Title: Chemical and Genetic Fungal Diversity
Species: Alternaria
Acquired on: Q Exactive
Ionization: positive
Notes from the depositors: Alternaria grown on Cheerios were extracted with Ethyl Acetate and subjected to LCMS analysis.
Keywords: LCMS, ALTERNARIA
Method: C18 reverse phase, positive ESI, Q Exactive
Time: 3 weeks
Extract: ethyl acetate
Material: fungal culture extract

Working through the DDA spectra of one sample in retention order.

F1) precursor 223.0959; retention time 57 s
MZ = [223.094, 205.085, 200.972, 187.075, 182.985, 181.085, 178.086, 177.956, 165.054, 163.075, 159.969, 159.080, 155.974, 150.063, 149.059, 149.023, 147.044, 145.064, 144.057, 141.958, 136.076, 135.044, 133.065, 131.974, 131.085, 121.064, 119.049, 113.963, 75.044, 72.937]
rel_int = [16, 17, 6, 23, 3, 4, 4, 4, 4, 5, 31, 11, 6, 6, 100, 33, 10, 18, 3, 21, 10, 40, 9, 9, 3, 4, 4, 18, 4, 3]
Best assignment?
Ion C12H15O4+, likely [M+H]+ of C12H14O4; structure open.
Fragment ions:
75.044 C3H7O2+
121.064 C8H9O+
133.065 C9H9O+ (C3H6O3 lost)
135.044 C8H7O2+ (C4H8O2 lost)
145.064 C10H9O+ (C2H6O3 lost)
147.044 C9H7O2+ (C3H8O2 lost)
149.023 C8H5O3+ (C4H10O lost)
149.059 C9H9O2+ (C3H6O2 lost)
159.080 C11H11O+ (CH2O2 + H2O lost)
163.075 C10H11O2+ (C2H4O2 lost)
187.075 C12H11O2+ (2 H2O lost)
205.085 C12H13O3+ (H2O lost)
223.094 C12H15O4+ (precursor)

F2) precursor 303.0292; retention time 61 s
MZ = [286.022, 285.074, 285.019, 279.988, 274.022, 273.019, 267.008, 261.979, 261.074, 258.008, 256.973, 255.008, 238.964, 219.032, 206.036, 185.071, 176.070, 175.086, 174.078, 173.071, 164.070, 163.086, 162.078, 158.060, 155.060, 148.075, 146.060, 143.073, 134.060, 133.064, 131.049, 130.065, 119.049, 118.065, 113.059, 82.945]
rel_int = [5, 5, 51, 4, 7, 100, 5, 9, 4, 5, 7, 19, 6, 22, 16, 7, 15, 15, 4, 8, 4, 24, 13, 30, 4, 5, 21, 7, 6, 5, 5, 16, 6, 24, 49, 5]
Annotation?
Ion C12H13Cl2N2O3+, likely [M+H]+ of C12H12Cl2N2O3; structure open.
Fragment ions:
82.945 CHCl2+
113.059 C6H9O2+
118.065 C8H8N+
119.049 C8H7O+
130.065 C9H8N+
131.049 C9H7O+
133.064 C9H9O+
134.060 C8H8NO+
146.060 C9H8NO+
148.075 C9H10NO+
158.060 C10H8NO+
162.078 C9H10N2O+•
163.086 C9H11N2O+
173.071 C10H9N2O+
175.086 C10H11N2O+
176.070 C10H10NO2+
185.071 C11H9N2O+
206.036 C11H9ClNO+ (CH4ClNO2 lost)
219.032 C11H8ClN2O+ (CH5ClO2 lost)
255.008 C11H9Cl2N2O+ (CH4O2 lost)
258.008 C11H10Cl2NO2+ (CH3NO lost)
267.008 C12H9Cl2N2O+ (2 H2O lost)
273.019 C11H11Cl2N2O2+ (CH2O lost)
285.019 C12H11Cl2N2O2+ (H2O lost)

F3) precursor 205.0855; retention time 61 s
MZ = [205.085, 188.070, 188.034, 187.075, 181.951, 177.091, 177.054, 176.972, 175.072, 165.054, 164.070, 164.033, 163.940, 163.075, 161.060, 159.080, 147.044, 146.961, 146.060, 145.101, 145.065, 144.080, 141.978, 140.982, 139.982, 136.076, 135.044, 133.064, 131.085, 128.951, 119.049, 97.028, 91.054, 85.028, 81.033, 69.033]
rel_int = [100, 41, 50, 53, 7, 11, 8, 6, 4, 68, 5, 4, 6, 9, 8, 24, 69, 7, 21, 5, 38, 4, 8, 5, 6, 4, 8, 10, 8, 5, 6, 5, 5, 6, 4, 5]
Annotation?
Ion formula C12H13O3+; adduct and structure open.
Fragment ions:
69.033 C4H5O+
81.033 C5H5O+
85.028 C4H5O2+
91.054 C7H7+
97.028 C5H5O2+
119.049 C8H7O+ (C4H6O2 lost)
131.085 C10H11+ (C2H2O3 lost)
133.064 C9H9O+ (C3H4O2 lost)
135.044 C8H7O2+ (C4H6O lost)
145.065 C10H9O+ (C2H4O2 lost)
147.044 C9H7O2+ (C3H6O lost)
159.080 C11H11O+ (CH2O2 lost)
161.060 C10H9O2+ (C2H4O lost)
163.075 C10H11O2+ (C2H2O lost)
165.054 C9H9O3+ (C3H4 lost)
177.054 C10H9O3+ (C2H4 lost)
177.091 C11H13O2+ (CO lost)
187.075 C12H11O2+ (H2O lost)
205.085 C12H13O3+ (precursor)

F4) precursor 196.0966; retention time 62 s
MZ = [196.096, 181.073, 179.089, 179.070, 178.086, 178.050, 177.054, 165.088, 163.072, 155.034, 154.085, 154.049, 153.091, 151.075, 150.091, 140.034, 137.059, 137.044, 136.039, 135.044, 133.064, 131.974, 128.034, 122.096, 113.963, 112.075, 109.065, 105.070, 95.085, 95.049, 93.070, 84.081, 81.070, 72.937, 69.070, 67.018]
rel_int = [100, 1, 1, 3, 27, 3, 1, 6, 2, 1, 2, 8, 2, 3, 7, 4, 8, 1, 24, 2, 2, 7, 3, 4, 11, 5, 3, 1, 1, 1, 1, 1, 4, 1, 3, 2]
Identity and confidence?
Ion formula C10H14NO3+; adduct and structure open.
Fragment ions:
67.018 C4H3O+
69.070 C5H9+
81.070 C6H9+
84.081 C5H10N+
95.049 C6H7O+
95.085 C7H11+
109.065 C7H9O+ (C3H5NO2 lost)
112.075 C6H10NO+ (C4H4O2 lost)
122.096 C8H12N+ (C2H2O3 lost)
128.034 C5H6NO3+ (C5H8 lost)
133.064 C9H9O+ (CH5NO2 lost)
135.044 C8H7O2+ (C2H7NO lost)
136.039 C7H6NO2+ (C3H8O lost)
137.059 C8H9O2+ (C2H5NO lost)
140.034 C6H6NO3+ (C4H8 lost)
150.091 C9H12NO+ (CH2O2 lost)
151.075 C9H11O2+ (CH3NO lost)
153.091 C9H13O2+ (HNCO lost)
154.049 C7H8NO3+ (C3H6 lost)
154.085 C8H12NO2+ (C2H2O lost)
178.086 C10H12NO2+ (H2O lost)
179.070 C10H11O3+ (NH3 lost)
196.096 C10H14NO3+ (precursor)

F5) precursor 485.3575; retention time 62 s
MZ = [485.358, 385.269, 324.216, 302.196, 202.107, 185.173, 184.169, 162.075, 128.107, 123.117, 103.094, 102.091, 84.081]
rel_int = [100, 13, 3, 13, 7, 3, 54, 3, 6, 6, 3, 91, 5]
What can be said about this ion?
Ion C26H49N2O6+, likely [M+H]+ of C26H48N2O6; structure open. Class: Piperidines.
Possible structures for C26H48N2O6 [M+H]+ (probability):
CC1(C)CC(OC(=O)CCC(=O)OC2CC(C)(C)N(CCO)C(C)(C)C2)CC(C)(C)N1CCO: 49%
CCON1C(C)(C)CC(OC(=O)CCC(=O)OC2CC(C)(C)N(OCC)C(C)(C)C2)CC1(C)C: 5%
not listed: 46%
Fragment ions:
84.081 C5H10N+
102.091 C5H12NO+
123.117 C9H15+
128.107 C7H14NO+
184.169 C11H22NO+
202.107 C9H16NO4+
302.196 C15H28NO5+
385.269 C20H37N2O5+
485.358 C26H49N2O6+ (precursor)

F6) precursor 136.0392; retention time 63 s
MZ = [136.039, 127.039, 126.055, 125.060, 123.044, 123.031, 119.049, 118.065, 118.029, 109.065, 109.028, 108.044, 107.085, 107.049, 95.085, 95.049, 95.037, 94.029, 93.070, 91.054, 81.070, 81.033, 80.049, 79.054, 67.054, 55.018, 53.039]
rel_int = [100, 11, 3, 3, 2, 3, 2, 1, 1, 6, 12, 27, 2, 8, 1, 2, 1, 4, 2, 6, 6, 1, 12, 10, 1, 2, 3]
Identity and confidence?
Ion formula C7H6NO2+; adduct and structure open.
Fragment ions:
53.039 C4H5+ (C3HNO2 lost)
55.018 C3H3O+ (C4H3NO lost)
80.049 C5H6N+ (C2O2 lost)
81.033 C5H5O+ (C2HNO lost)
94.029 C5H4NO+ (C2H2O lost)
108.044 C6H6NO+ (CO lost)
109.028 C6H5O2+ (HCN lost)
118.029 C7H4NO+ (H2O lost)
136.039 C7H6NO2+ (precursor)

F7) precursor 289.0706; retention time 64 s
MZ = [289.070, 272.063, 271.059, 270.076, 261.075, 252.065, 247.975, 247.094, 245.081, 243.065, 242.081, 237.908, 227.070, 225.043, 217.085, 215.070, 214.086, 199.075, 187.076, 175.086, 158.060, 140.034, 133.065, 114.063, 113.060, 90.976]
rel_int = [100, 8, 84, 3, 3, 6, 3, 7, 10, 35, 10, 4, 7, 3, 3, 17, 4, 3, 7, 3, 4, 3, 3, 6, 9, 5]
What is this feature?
Ion C15H13O6+, likely [M+H]+ of C15H12O6; structure open.
Possible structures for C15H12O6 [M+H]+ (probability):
Dehydroaltenusin, COc1cc(O)c2c(c1)C1=CC(=O)C(O)=CC1(C)OC2=O: 30%
COc1cc(O)c2c(c1)C1(C=C(O)C(=O)C=C1C)OC2=O: 12%
Alterlactone, COc1cc(O)c2c(c1)-c1cc(O)c(O)cc1COC2=O: 7%
COc1cc(O)c2c(c1)C(=O)C1=C(C(=O)OC(C)C1)C2=O: 3%
not listed: 48%
Fragment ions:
187.076 C12H11O2+
199.075 C13H11O2+ (C2H2O4 lost)
215.070 C13H11O3+ (C2H2O3 lost)
227.070 C14H11O3+ (CH2O3 lost)
243.065 C14H11O4+ (CH2O2 lost)
245.081 C14H13O4+ (CO2 lost)
271.059 C15H11O5+ (H2O lost)
289.070 C15H13O6+ (precursor)

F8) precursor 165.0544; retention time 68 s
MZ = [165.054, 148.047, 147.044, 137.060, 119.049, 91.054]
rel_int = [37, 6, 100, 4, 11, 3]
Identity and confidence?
Ion formula C9H9O3+; adduct and structure open. Class: Cinnamic acids and derivatives.
Fragment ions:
119.049 C8H7O+ (CH2O2 lost)
147.044 C9H7O2+ (H2O lost)
165.054 C9H9O3+ (precursor)

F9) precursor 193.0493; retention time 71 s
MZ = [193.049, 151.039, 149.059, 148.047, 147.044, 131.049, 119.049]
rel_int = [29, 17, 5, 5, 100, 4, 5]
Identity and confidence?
Ion C10H9O4+, likely [M+H]+ of C10H8O4; structure open.
Fragment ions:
119.049 C8H7O+ (C2H2O3 lost)
131.049 C9H7O+ (CH2O3 lost)
147.044 C9H7O2+ (CH2O2 lost)
149.059 C9H9O2+ (CO2 lost)
151.039 C8H7O3+ (C2H2O lost)
193.049 C10H9O4+ (precursor)

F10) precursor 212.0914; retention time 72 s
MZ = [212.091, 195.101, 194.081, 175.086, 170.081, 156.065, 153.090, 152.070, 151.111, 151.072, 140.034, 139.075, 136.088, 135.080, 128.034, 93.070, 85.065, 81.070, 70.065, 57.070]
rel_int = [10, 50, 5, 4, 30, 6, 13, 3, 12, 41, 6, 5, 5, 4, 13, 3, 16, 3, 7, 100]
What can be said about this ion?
Ion formula C10H14NO4+; adduct and structure open.
Fragment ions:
57.070 C4H9+
70.065 C4H8N+
85.065 C5H9O+
128.034 C5H6NO3+ (C5H8O lost)
139.075 C8H11O2+ (C2H3NO2 lost)
140.034 C6H6NO3+ (C4H8O lost)
153.090 C9H13O2+ (CHNO2 lost)
156.065 C7H10NO3+ (C3H4O lost)
170.081 C8H12NO3+ (C2H2O lost)
194.081 C10H12NO3+ (H2O lost)
212.091 C10H14NO4+ (precursor)

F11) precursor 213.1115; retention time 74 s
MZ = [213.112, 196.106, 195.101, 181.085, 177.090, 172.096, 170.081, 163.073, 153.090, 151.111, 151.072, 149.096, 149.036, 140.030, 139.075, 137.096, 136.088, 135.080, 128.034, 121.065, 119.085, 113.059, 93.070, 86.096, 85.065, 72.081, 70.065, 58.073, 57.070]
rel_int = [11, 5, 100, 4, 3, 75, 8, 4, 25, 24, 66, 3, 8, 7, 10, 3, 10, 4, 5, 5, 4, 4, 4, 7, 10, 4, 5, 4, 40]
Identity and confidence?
Ion C11H17O4+, likely [M+H]+ of C11H16O4; structure open.
Fragment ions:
57.070 C4H9+
85.065 C5H9O+
121.065 C8H9O+ (C3H8O3 lost)
135.080 C9H11O+ (C2H6O3 lost)
136.088 C9H12O+•
139.075 C8H11O2+ (C3H6O2 lost)
151.111 C10H15O+ (CH2O3 lost)
153.090 C9H13O2+ (C2H4O2 lost)
195.101 C11H15O3+ (H2O lost)
213.112 C11H17O4+ (precursor)

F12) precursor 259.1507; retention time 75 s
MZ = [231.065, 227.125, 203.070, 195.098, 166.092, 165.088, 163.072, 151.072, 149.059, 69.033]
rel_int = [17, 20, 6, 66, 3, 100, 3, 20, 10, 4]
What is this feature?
Ion C9H19N6O3+, likely [M+H]+ of C9H18N6O3; structure open. Class: Triazines.
Possible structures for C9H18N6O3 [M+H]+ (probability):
COCNc1nc(NCOC)nc(NCOC)n1: 45%
COCNc1nc(N)nc(N(COC)COC)n1: 24%
not listed: 31%
Fragment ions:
165.088 C6H9N6+ (C3H10O3 lost)
195.098 C7H11N6O+ (C2H8O2 lost)
227.125 C8H15N6O2+ (CH4O lost)

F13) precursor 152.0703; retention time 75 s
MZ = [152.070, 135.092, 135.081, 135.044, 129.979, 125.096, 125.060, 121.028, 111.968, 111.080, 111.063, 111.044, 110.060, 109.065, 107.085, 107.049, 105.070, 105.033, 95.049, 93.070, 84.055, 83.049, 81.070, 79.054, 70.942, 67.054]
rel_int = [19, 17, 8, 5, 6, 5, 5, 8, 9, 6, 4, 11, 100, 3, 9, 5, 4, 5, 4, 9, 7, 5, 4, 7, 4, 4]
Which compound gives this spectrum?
Ion C8H10NO2+, likely [M+H]+ of C8H9NO2; structure open.
Possible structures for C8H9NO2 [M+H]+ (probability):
Acetaminophen, CC(=O)Nc1ccc(O)cc1: 30%
3-Acetamidophenol, CC(=O)Nc1cccc(O)c1: 20%
not listed: 50%
Fragment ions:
67.054 C5H7+ (C3H3NO2 lost)
79.054 C6H7+ (C2H3NO2 lost)
81.070 C6H9+ (C2HNO2 lost)
83.049 C5H7O+ (C3H3NO lost)
93.070 C7H9+ (CHNO2 lost)
95.049 C6H7O+ (C2H3NO lost)
105.033 C7H5O+ (CH5NO lost)
107.049 C7H7O+ (CH3NO lost)
110.060 C6H8NO+ (C2H2O lost)
111.044 C6H7O2+ (C2H3N lost)
121.028 C7H5O2+ (CH5N lost)
125.060 C7H9O2+ (HCN lost)
135.044 C8H7O2+ (NH3 lost)
152.070 C8H10NO2+ (precursor)

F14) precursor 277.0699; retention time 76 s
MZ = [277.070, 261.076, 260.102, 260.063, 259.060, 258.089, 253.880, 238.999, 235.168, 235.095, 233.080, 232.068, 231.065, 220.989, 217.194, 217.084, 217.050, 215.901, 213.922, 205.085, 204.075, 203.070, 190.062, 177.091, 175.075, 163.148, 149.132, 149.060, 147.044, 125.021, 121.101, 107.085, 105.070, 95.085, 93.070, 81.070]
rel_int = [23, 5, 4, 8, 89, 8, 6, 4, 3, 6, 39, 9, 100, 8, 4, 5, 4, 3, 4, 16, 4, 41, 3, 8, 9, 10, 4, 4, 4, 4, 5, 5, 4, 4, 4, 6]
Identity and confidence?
Ion C14H13O6+, likely [M+H]+ of C14H12O6; structure open.
Fragment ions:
81.070 C6H9+
93.070 C7H9+
175.075 C11H11O2+
177.091 C11H13O2+ (C3O4 lost)
203.070 C12H11O3+ (C2H2O3 lost)
205.085 C12H13O3+ (C2O3 lost)
231.065 C13H11O4+ (CH2O2 lost)
233.080 C13H13O4+ (CO2 lost)
259.060 C14H11O5+ (H2O lost)
277.070 C14H13O6+ (precursor)

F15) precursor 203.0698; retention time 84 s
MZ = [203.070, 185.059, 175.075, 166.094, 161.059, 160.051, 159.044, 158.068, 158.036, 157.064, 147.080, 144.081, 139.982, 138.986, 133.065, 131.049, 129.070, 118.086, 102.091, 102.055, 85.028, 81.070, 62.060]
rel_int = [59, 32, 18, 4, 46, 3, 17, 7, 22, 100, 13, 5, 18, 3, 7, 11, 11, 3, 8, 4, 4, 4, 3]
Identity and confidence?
Ion formula C12H11O3+; adduct and structure open.
Fragment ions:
129.070 C10H9+ (C2H2O3 lost)
131.049 C9H7O+ (C3H4O2 lost)
133.065 C9H9O+ (C3H2O2 lost)
147.080 C10H11O+ (C2O2 lost)
157.064 C11H9O+ (CH2O2 lost)
158.036 C10H6O2+•
159.044 C10H7O2+ (C2H4O lost)
161.059 C10H9O2+ (C2H2O lost)
175.075 C11H11O2+ (CO lost)
185.059 C12H9O2+ (H2O lost)
203.070 C12H11O3+ (precursor)

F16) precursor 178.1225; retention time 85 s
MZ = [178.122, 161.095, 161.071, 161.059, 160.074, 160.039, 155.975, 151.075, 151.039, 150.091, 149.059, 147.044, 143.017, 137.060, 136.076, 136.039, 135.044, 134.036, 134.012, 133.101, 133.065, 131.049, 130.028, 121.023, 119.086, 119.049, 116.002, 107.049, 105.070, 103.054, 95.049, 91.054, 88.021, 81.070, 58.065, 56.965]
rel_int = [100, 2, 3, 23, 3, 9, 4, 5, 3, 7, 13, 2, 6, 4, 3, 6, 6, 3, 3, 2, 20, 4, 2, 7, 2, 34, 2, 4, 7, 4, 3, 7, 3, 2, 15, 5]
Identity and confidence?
Ion formula C11H16NO+; adduct and structure open.
Possible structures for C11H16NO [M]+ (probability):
(2-formylphenyl)methyl-trimethylazanium, C[N+](C)(C)Cc1ccccc1C=O: 25%
trimethyl(phenacyl)azanium, C[N+](C)(C)CC(=O)c1ccccc1: 4%
(3-formylphenyl)methyl-trimethylazanium, C[N+](C)(C)Cc1cccc(C=O)c1: 3%
not listed: 68%
Fragment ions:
58.065 C3H8N+
81.070 C6H9+ (C5H7NO lost)
91.054 C7H7+ (C4H9NO lost)
95.049 C6H7O+ (C5H9N lost)
103.054 C8H7+ (C3H9NO lost)
105.070 C8H9+ (C3H7NO lost)
107.049 C7H7O+ (C4H9N lost)
119.049 C8H7O+ (C3H9N lost)
119.086 C9H11+ (C2H5NO lost)
133.065 C9H9O+ (C2H7N lost)
133.101 C10H13+ (CH3NO lost)
136.076 C8H10NO+ (C3H6 lost)
150.091 C9H12NO+ (C2H4 lost)
161.095 C11H13O+ (NH3 lost)
178.122 C11H16NO+ (precursor)

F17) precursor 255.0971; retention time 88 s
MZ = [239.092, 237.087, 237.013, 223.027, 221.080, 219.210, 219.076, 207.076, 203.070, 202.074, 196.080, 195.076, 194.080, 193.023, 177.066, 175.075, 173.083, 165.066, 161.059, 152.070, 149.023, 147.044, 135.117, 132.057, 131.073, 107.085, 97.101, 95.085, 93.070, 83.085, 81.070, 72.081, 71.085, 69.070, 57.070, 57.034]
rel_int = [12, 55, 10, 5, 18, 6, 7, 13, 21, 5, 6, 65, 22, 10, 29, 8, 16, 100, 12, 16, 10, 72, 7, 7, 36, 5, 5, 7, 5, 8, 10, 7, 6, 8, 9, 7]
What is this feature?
Ion formula C11H15N2O5+; adduct and structure open. Class: Benzene and substituted derivatives.
Fragment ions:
57.034 C3H5O+
57.070 C4H9+
69.070 C5H9+
71.085 C5H11+
72.081 C4H10N+
81.070 C6H9+
83.085 C6H11+
93.070 C7H9+
95.085 C7H11+
97.101 C7H13+
107.085 C8H11+
131.073 C9H9N+•
135.117 C10H15+
147.044 C9H7O2+
149.023 C8H5O3+
152.070 C8H10NO2+
161.059 C10H9O2+ (CH6N2O3 lost)
165.066 C8H9N2O2+ (C3H6O3 lost)
177.066 C9H9N2O2+ (C2H6O3 lost)
193.023 C8H5N2O4+ (C3H10O lost)
194.080 C10H12NO3+ (CH3NO2 lost)
195.076 C9H11N2O3+ (C2H4O2 lost)
207.076 C10H11N2O3+ (CH4O2 lost)
219.076 C11H11N2O3+ (2 H2O lost)
237.087 C11H13N2O4+ (H2O lost)

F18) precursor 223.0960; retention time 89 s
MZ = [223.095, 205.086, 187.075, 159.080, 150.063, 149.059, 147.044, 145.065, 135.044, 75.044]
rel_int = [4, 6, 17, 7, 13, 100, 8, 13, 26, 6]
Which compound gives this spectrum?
Ion formula C12H15O4+; adduct and structure open.
Fragment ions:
75.044 C3H7O2+
135.044 C8H7O2+ (C4H8O2 lost)
145.065 C10H9O+ (C2H6O3 lost)
147.044 C9H7O2+ (C3H8O2 lost)
149.059 C9H9O2+ (C3H6O2 lost)
159.080 C11H11O+ (CH2O2 + H2O lost)
187.075 C12H11O2+ (2 H2O lost)
205.086 C12H13O3+ (H2O lost)
223.095 C12H15O4+ (precursor)
